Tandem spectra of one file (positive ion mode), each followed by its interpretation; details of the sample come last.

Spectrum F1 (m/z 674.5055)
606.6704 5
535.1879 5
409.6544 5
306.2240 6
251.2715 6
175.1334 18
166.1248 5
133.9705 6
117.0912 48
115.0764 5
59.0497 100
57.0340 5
C33H68O12, seen as [M+NH4]+; assigned to PPG (11), CC(O)COC(C)COC(C)COC(C)COC(C)COC(C)COC(C)COC(C)COC(C)COC(C)COC(C)CO. (p = 0.92). tR 2.2 min.
Peak formulas, by exact mass: m/z 306.2240 C22H28N+ | m/z 175.1334 C9H19O3+ | m/z 117.0912 C6H13O2+ | m/z 115.0764 C6H11O2+ | m/z 59.0497 C3H7O+ | m/z 57.0340 C3H5O+
Possible structures for C33H68O12 [M+NH4]+ (probability): PPG (11), CC(O)COC(C)COC(C)COC(C)COC(C)COC(C)COC(C)COC(C)COC(C)COC(C)COC(C)CO: 92% | other: 8%

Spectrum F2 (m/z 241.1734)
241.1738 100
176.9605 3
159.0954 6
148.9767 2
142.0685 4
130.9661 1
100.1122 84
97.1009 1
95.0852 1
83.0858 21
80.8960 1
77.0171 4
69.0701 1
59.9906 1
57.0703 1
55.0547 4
[M+H]+, C13H24N2S, S=C(NC1CCCCC1)NC1CCCCC1, N,N'-Dicyclohexylthiourea [level 2] A positional isomer or stereoisomer could give the same spectrum. tR 2.2 min.
Peak formulas, by exact mass: m/z 241.1738 precursor | m/z 159.0954 C7H15N2S+ from *NC(=S)NC1CCCCC1 | m/z 142.0685 C7H12NS+ from *C(=S)NC1CCCCC1 | m/z 100.1122 C6H14N+ from *NC1CCCCC1 | m/z 83.0858 C6H11+ from *C1CCCCC1 | m/z 59.9906 CH2NS+ (C12H23N lost) | m/z 55.0547 C4H7+ (C9H18N2S lost)

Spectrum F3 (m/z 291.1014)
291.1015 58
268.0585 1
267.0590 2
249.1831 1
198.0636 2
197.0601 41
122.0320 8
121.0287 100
Ion C19H15O3+, likely [M+H]+ of C19H14O3; structure open. (p = 0.98). tR 2.3 min.
Peak formulas, by exact mass: m/z 291.1015 precursor | m/z 197.0601 C13H9O2+ (C6H6O lost)
Possible structures for C19H14O3 [M+H]+ (probability): (4-hydroxyphenyl)-(4-phenoxyphenyl)methanone, O=C(c1ccc(O)cc1)c1ccc(Oc2ccccc2)cc1: 13% | (4-hydroxyphenyl)-[4-(4-hydroxyphenyl)phenyl]methanone, O=C(c1ccc(O)cc1)c1ccc(-c2ccc(O)cc2)cc1: 10% | (2-hydroxyphenyl)-(4-phenoxyphenyl)methanone, O=C(c1ccc(Oc2ccccc2)cc1)c1ccccc1O: 5% | (4-hydroxyphenyl)-(4-hydroxy-3-phenylphenyl)methanone, O=C(c1ccc(O)cc1)c1ccc(O)c(-c2ccccc2)c1: 3% | other: 69%

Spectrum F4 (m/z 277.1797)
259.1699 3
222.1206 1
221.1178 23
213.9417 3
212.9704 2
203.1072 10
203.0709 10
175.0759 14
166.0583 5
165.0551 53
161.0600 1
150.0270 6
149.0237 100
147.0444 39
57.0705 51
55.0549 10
Ion formula C17H25O3+; adduct and structure open. (p = 1.00). tR 2.3 min.
Peak formulas, by exact mass: m/z 221.1178 C13H17O3+ (C4H8 lost) | m/z 203.1072 C13H15O2+ (C4H10O lost) | m/z 175.0759 C11H11O2+ (C6H14O lost) | m/z 165.0551 C9H9O3+ (C8H16 lost) | m/z 149.0237 C8H5O3+ (C9H20 lost) | m/z 147.0444 C9H7O2+ (C8H18O lost) | m/z 57.0705 C4H9+ | m/z 55.0549 C4H7+

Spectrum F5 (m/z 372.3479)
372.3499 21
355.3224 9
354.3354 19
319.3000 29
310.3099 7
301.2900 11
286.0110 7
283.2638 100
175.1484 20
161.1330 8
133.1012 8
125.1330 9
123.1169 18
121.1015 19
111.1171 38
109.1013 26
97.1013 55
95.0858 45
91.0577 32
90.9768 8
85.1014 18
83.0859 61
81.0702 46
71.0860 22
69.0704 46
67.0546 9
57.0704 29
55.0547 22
Ion formula C22H46NO3+; adduct and structure open. (p = 0.99). tR 2.5 min.
Peak formulas, by exact mass: m/z 372.3499 precursor | m/z 355.3224 C22H43O3+ (NH3 lost) | m/z 354.3354 C22H44NO2+ (H2O lost) | m/z 319.3000 C22H39O+ (2 H2O + NH3 lost) | m/z 310.3099 C20H40NO+ (C2H6O2 lost) | m/z 301.2900 C22H37+ (H9NO3 lost) | m/z 283.2638 C18H35O2+ (C4H11NO lost) | m/z 175.1484 C13H19+ (C9H27NO3 lost) | m/z 161.1330 C12H17+ | m/z 133.1012 C10H13+ | m/z 125.1330 C9H17+ | m/z 123.1169 C9H15+ | m/z 121.1015 C9H13+ | m/z 111.1171 C8H15+ | m/z 109.1013 C8H13+ | m/z 97.1013 C7H13+ | m/z 95.0858 C7H11+ | m/z 85.1014 C6H13+ | m/z 83.0859 C6H11+ | m/z 81.0702 C6H9+ | m/z 71.0860 C5H11+ | m/z 69.0704 C5H9+ | m/z 67.0546 C5H7+ | m/z 57.0704 C4H9+ | m/z 55.0547 C4H7+

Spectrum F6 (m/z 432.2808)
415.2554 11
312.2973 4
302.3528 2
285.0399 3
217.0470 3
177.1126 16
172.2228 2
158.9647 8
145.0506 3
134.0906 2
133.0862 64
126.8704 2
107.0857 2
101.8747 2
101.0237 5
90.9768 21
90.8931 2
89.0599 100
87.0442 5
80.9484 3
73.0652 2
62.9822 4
[M+NH4]+ of C18H38O10: Nonaethylene glycol, OCCOCCOCCOCCOCCOCCOCCOCCOCCO, or an isomer much like it. (p = 0.91). tR 2.9 min.
Peak formulas, by exact mass: m/z 415.2554 C18H39O10+ (NH3 lost) | m/z 177.1126 C8H17O4+ | m/z 133.0862 C6H13O3+ | m/z 101.0237 C4H5O3+ | m/z 89.0599 C4H9O2+ | m/z 87.0442 C4H7O2+
Possible structures for C18H38O10 [M+NH4]+ (probability): Nonaethylene glycol, OCCOCCOCCOCCOCCOCCOCCOCCOCCO: 42% | other: 58%

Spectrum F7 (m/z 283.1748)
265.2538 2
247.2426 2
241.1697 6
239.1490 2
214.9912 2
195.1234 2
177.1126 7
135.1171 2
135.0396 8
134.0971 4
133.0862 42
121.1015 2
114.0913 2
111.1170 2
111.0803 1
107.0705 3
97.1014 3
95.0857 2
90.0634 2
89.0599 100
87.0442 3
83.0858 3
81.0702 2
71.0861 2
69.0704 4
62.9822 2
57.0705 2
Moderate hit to Hexaethylene glycol, OCCOCCOCCOCCOCCOCCO; C12H26O7 as [M+H]+. The formula is firmer than the structure. tR 3.2 min.
Peak formulas, by exact mass: m/z 239.1490 C10H23O6+ (C2H4O lost) | m/z 195.1234 C8H19O5+ (C4H8O2 lost) | m/z 177.1126 C8H17O4+ (C4H10O3 lost) | m/z 133.0862 C6H13O3+ (C6H14O4 lost) | m/z 89.0599 C4H9O2+ (C8H18O5 lost) | m/z 87.0442 C4H7O2+ (C8H20O5 lost)

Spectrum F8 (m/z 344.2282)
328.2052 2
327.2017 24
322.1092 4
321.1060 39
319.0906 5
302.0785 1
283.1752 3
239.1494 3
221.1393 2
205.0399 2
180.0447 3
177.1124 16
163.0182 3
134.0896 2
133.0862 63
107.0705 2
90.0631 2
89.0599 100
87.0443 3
C14H30O8, seen as [M+NH4]+; assigned to heptaethylene glycol, OCCOCCOCCOCCOCCOCCOCCO. (p = 0.94). tR 3.2 min.
Peak formulas, by exact mass: m/z 327.2017 C14H31O8+ (NH3 lost) | m/z 177.1124 C8H17O4+ from *CCOCCOCCOCCO | m/z 133.0862 C6H13O3+ from *CCOCCOCCO | m/z 89.0599 C4H9O2+ from *CCOCCO
Possible structures for C14H30O8 [M+NH4]+ (probability): heptaethylene glycol, OCCOCCOCCOCCOCCOCCOCCO: 94% | other: 6%

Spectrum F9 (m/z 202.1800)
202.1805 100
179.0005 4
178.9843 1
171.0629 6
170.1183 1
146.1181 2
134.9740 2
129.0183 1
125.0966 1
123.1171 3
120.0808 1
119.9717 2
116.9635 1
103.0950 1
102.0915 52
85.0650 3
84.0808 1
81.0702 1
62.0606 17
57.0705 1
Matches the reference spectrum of 4-Hydroxy-1-(2-hydroxyethyl)-2,2,6,6-tetramethylpiperidine. Formula C11H23NO2, ion [M+H]+, structure CC1(C)CC(O)CC(C)(C)N1CCO. A positional isomer or stereoisomer could give the same spectrum. tR 3.5 min.
Peak formulas, by exact mass: m/z 202.1805 precursor | m/z 146.1181 C7H16NO2+ (C4H8 lost) | m/z 123.1171 C9H15+ (C2H9NO2 lost) | m/z 102.0915 C5H12NO+ (C6H12O lost) | m/z 85.0650 C5H9O+ (C6H15NO lost) | m/z 84.0808 C5H10N+ tetrahydropyridinium (piperidine type) | m/z 81.0702 C6H9+ (C5H15NO2 lost) | m/z 62.0606 C2H8NO+ (C9H16O lost)

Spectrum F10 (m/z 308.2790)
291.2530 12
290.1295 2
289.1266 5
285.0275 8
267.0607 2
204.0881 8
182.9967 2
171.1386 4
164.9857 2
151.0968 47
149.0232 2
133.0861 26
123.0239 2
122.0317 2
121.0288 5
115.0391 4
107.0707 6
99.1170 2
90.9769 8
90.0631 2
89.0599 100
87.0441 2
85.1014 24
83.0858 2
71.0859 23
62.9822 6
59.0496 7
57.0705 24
Ion C16H38NO4+, likely [M+NH4]+ of C16H34O4; structure open. Class: Organooxygen compounds. (p = 0.96). tR 3.5 min.
Peak formulas, by exact mass: m/z 291.2530 C16H35O4+ (NH3 lost) | m/z 151.0968 C6H15O4+ (C10H23N lost) | m/z 107.0707 C4H11O3+ | m/z 85.1014 C6H13+ | m/z 71.0859 C5H11+ | m/z 59.0496 C3H7O+ | m/z 57.0705 C4H9+
Possible structures for C16H34O4 [M+NH4]+ (probability): 2-[2-(2-decoxyethoxy)ethoxy]ethanol, CCCCCCCCCCOCCOCCOCCO: 49% | 2-[2-[2-(8-methylnonoxy)ethoxy]ethoxy]ethanol, CC(C)CCCCCCCOCCOCCOCCO: 14% | 2-[2-[2-(3-methylnonoxy)ethoxy]ethoxy]ethanol, CCCCCCC(C)CCOCCOCCOCCO: 6% | 2-[2-[2-(7-methylnonoxy)ethoxy]ethoxy]ethanol, CCC(C)CCCCCCOCCOCCOCCO: 4% | other: 27%

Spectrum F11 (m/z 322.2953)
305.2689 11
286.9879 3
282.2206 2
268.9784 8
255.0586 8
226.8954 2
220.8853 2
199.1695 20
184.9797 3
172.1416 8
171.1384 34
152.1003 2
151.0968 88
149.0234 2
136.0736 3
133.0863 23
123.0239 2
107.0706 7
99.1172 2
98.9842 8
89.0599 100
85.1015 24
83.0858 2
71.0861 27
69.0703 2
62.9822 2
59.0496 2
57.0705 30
Ion C17H40NO4+, likely [M+NH4]+ of C17H36O4; structure open. (p = 0.95). tR 3.6 min.
Peak formulas, by exact mass: m/z 305.2689 C17H37O4+ (NH3 lost) | m/z 171.1384 C10H19O2+ (C7H21NO2 lost) | m/z 151.0968 C6H15O4+ (C11H25N lost) | m/z 107.0706 C4H11O3+ | m/z 85.1015 C6H13+ | m/z 71.0861 C5H11+ | m/z 57.0705 C4H9+
Possible structures for C17H36O4 [M+NH4]+ (probability): 2-[2-(2-undecoxyethoxy)ethoxy]ethanol, CCCCCCCCCCCOCCOCCOCCO: 11% | other: 89%

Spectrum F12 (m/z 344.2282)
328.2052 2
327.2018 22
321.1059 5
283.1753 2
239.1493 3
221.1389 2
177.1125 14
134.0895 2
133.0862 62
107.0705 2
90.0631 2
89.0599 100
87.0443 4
C14H30O8, seen as [M+NH4]+; assigned to heptaethylene glycol, OCCOCCOCCOCCOCCOCCOCCO. (p = 0.96). tR 3.7 min.
Peak formulas, by exact mass: m/z 327.2018 C14H31O8+ (NH3 lost) | m/z 177.1125 C8H17O4+ from *CCOCCOCCOCCO | m/z 133.0862 C6H13O3+ from *CCOCCOCCO | m/z 89.0599 C4H9O2+ from *CCOCCO
Possible structures for C14H30O8 [M+NH4]+ (probability): heptaethylene glycol, OCCOCCOCCOCCOCCOCCOCCO: 96% | other: 4%

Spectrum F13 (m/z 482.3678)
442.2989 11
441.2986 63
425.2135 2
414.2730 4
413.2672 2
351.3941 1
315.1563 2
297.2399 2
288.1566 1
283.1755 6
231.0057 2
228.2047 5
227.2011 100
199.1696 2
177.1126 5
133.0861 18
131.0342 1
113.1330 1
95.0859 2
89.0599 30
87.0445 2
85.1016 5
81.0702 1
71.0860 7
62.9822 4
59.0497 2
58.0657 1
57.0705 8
Ion C24H52NO8+, likely [M+NH4]+ of C24H48O8; structure open. (p = 0.94). tR 3.7 min.
Peak formulas, by exact mass: m/z 283.1755 C12H27O7+ (C12H25NO lost) | m/z 227.2011 C14H27O2+ | m/z 177.1126 C8H17O4+ | m/z 133.0861 C6H13O3+ | m/z 89.0599 C4H9O2+ | m/z 85.1016 C6H13+ | m/z 71.0860 C5H11+ | m/z 57.0705 C4H9+
Possible structures for C24H48O8 [M+NH4]+ (probability): CCCCCCCCCCCC(=O)OCCOCCOCCOCCOCCOCCO: 52% | other: 48%

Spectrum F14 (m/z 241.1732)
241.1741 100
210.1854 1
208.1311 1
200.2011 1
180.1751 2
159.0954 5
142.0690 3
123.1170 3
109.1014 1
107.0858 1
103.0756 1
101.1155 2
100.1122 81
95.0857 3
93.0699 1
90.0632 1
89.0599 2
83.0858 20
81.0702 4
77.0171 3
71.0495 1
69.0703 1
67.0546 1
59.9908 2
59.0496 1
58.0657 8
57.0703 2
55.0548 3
C13H24N2S, [M+H]+: N,N'-Dicyclohexylthiourea or an isomer (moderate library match). S=C(NC1CCCCC1)NC1CCCCC1. tR 3.8 min.
Peak formulas, by exact mass: m/z 241.1741 precursor | m/z 159.0954 C7H15N2S+ (C6H10 lost) | m/z 142.0690 C7H12NS+ (C6H13N lost) | m/z 100.1122 C6H14N+ (C7H11NS lost) | m/z 83.0858 C6H11+ (C7H14N2S lost) | m/z 59.9908 CH2NS+ (C12H23N lost) | m/z 55.0548 C4H7+ (C9H18N2S lost)

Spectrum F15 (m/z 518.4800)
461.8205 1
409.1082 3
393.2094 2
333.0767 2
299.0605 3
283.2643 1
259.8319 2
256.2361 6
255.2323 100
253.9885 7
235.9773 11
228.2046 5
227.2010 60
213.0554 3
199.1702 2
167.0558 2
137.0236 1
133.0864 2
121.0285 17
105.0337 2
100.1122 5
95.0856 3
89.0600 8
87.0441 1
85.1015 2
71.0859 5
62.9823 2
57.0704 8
Ion C30H64NO5+, likely [M+NH4]+ of C30H60O5; structure open. (p = 0.95). tR 3.9 min.
Peak formulas, by exact mass: m/z 255.2323 C16H31O2+ | m/z 227.2010 C14H27O2+ | m/z 71.0859 C5H11+ | m/z 57.0704 C4H9+
Possible structures for C30H60O5 [M+NH4]+ (probability): 2-[2-(2-dodecoxyethoxy)ethoxy]ethyl dodecanoate, CCCCCCCCCCCCOCCOCCOCCOC(=O)CCCCCCCCCCC: 21% | CCCCCCCCCCCCCC(=O)OCCOCCOCCOCCCCCCCCCC (in silico): 10% | other: 69%

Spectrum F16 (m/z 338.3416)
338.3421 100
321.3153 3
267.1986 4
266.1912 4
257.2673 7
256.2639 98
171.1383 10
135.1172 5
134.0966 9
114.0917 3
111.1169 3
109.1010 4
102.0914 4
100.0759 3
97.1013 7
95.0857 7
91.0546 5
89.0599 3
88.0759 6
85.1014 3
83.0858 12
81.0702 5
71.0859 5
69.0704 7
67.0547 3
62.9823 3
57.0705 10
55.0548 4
Ion C22H44NO+, likely [M+H]+ of C22H43NO; structure open. (p = 0.90). tR 4.1 min.
Peak formulas, by exact mass: m/z 338.3421 precursor | m/z 256.2639 C16H34NO+ (C6H10 lost) | m/z 135.1172 C10H15+ | m/z 102.0914 C5H12NO+ | m/z 97.1013 C7H13+ | m/z 95.0857 C7H11+ | m/z 91.0546 C7H7+ | m/z 88.0759 C4H10NO+ | m/z 83.0858 C6H11+ | m/z 81.0702 C6H9+ | m/z 71.0859 C5H11+ | m/z 69.0704 C5H9+ | m/z 57.0705 C4H9+
Possible structures for C22H43NO [M+H]+ (probability): N-cyclohexylhexadecanamide, CCCCCCCCCCCCCCCC(=O)NC1CCCCC1: 7% | other: 93%

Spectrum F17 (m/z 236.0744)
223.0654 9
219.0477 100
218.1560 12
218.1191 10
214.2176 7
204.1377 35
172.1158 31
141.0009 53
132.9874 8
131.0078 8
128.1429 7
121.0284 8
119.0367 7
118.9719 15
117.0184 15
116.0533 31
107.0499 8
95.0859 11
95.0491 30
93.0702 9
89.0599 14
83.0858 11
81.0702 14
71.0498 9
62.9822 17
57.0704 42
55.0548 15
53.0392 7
Ion formula probably C12H14NO2S+. (p = 0.87). tR 4.2 min.
Peak formulas, by exact mass: m/z 219.0477 C12H11O2S+ (NH3 lost) | m/z 141.0009 C6H5O2S+ (C6H9N lost) | m/z 116.0533 C5H10NS+ (C7H4O2 lost) | m/z 107.0499 C7H7O+ (C5H7NOS lost) | m/z 95.0859 C7H11+ (C5H3NO2S lost) | m/z 95.0491 C6H7O+ (C6H7NOS lost) | m/z 93.0702 C7H9+ (C5H5NO2S lost) | m/z 83.0858 C6H11+ (C6H3NO2S lost) | m/z 81.0702 C6H9+ (C6H5NO2S lost) | m/z 71.0498 C4H7O+ (C8H7NOS lost) | m/z 57.0704 C4H9+ (C8H5NO2S lost) | m/z 55.0548 C4H7+ (C8H7NO2S lost) | m/z 53.0392 C4H5+ (C8H9NO2S lost)

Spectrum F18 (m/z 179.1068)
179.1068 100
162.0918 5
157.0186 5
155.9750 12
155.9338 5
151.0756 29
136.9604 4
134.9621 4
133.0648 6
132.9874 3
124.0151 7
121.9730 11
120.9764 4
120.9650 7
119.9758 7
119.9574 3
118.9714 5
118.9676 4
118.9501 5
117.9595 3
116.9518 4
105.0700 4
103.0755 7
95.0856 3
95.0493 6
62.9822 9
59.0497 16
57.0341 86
Ion C11H15O2+, likely [M+H]+ of C11H14O2; structure open. (p = 0.91). tR 4.3 min.
Peak formulas, by exact mass: m/z 179.1068 precursor | m/z 151.0756 C9H11O2+ (C2H4 lost) | m/z 133.0648 C9H9O+ (C2H6O lost) | m/z 105.0700 C8H9+ (C3H6O2 lost) | m/z 103.0755 C5H11O2+ (C6H4 lost) | m/z 95.0493 C6H7O+ (C5H8O lost) | m/z 59.0497 C3H7O+ (C8H8O lost) | m/z 57.0341 C3H5O+ (C8H10O lost)

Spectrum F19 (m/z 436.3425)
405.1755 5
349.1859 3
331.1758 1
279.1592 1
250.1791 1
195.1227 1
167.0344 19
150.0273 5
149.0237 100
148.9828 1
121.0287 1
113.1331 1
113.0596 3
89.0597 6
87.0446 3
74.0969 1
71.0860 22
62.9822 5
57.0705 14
Ion C26H46NO4+, likely [M+NH4]+ of C26H42O4; structure open. (p = 0.91). tR 4.4 min.
Peak formulas, by exact mass: m/z 167.0344 C8H7O4+ | m/z 149.0237 C8H5O3+ | m/z 71.0860 C5H11+ | m/z 57.0705 C4H9+
Possible structures for C26H42O4 [M+NH4]+ (probability): Dinonyl phthalate, CCCCCCCCCOC(=O)c1ccccc1C(=O)OCCCCCCCCC: 11% | Octyl decyl phthalate, CCCCCCCCCCOC(=O)c1ccccc1C(=O)OCCCCCCCC: 5% | 1-O-heptyl 2-O-undecyl benzene-1,2-dicarboxylate, CCCCCCCCCCCOC(=O)c1ccccc1C(=O)OCCCCCCC: 4% | bis(2-ethylheptyl) benzene-1,2-dicarboxylate, CCCCCC(CC)COC(=O)c1ccccc1C(=O)OCC(CC)CCCCC: 3% | other: 77%

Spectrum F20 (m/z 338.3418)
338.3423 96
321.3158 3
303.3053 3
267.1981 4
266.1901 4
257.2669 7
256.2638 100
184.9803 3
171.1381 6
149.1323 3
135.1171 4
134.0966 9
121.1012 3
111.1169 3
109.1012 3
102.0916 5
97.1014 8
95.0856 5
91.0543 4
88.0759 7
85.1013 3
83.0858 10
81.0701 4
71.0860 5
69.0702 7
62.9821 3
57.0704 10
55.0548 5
Formula only (level 4): C22H43NO, [M+H]+. tR 4.6 min.
Peak formulas, by exact mass: m/z 338.3423 precursor | m/z 256.2638 C16H34NO+ (C6H10 lost) | m/z 102.0916 C5H12NO+ | m/z 97.1014 C7H13+ | m/z 95.0856 C7H11+ | m/z 91.0543 C7H7+ | m/z 88.0759 C4H10NO+ | m/z 83.0858 C6H11+ | m/z 81.0701 C6H9+ | m/z 71.0860 C5H11+ | m/z 69.0702 C5H9+ | m/z 57.0704 C4H9+ | m/z 55.0548 C4H7+

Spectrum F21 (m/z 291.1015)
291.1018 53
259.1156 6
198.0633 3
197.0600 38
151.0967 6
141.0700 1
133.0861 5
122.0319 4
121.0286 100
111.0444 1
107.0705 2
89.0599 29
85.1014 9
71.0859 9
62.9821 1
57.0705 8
Ion C19H15O3+, likely [M+H]+ of C19H14O3; structure open. (p = 0.96). tR 4.6 min.
Peak formulas, by exact mass: m/z 291.1018 precursor | m/z 197.0600 C13H9O2+ (C6H6O lost)
Possible structures for C19H14O3 [M+H]+ (probability): (4-hydroxyphenyl)-(4-phenoxyphenyl)methanone, O=C(c1ccc(O)cc1)c1ccc(Oc2ccccc2)cc1: 13% | (4-hydroxyphenyl)-[4-(4-hydroxyphenyl)phenyl]methanone, O=C(c1ccc(O)cc1)c1ccc(-c2ccc(O)cc2)cc1: 10% | (2-hydroxyphenyl)-(4-phenoxyphenyl)methanone, O=C(c1ccc(Oc2ccccc2)cc1)c1ccccc1O: 5% | (4-hydroxyphenyl)-(4-hydroxy-3-phenylphenyl)methanone, O=C(c1ccc(O)cc1)c1ccc(O)c(-c2ccccc2)c1: 3% | other: 69%

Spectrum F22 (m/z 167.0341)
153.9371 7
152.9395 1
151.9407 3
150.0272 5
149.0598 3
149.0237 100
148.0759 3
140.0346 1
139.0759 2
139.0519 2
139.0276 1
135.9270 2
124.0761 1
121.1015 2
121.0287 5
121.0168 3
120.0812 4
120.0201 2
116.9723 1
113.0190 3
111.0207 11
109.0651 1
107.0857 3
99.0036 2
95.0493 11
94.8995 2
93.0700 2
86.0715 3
Ion C8H7O4+, likely [M+H]+ of C8H6O4; structure open. (p = 0.98). tR 4.7 min.
Peak formulas, by exact mass: m/z 149.0237 C8H5O3+ (H2O lost) | m/z 95.0493 C6H7O+ (C2O3 lost)

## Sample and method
Mass spectrometer: Q Exactive
Method: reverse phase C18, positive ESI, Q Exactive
Run type: blank
Project: ABX 3D Mouse Plates 1-16
Keywords: 3DMouse
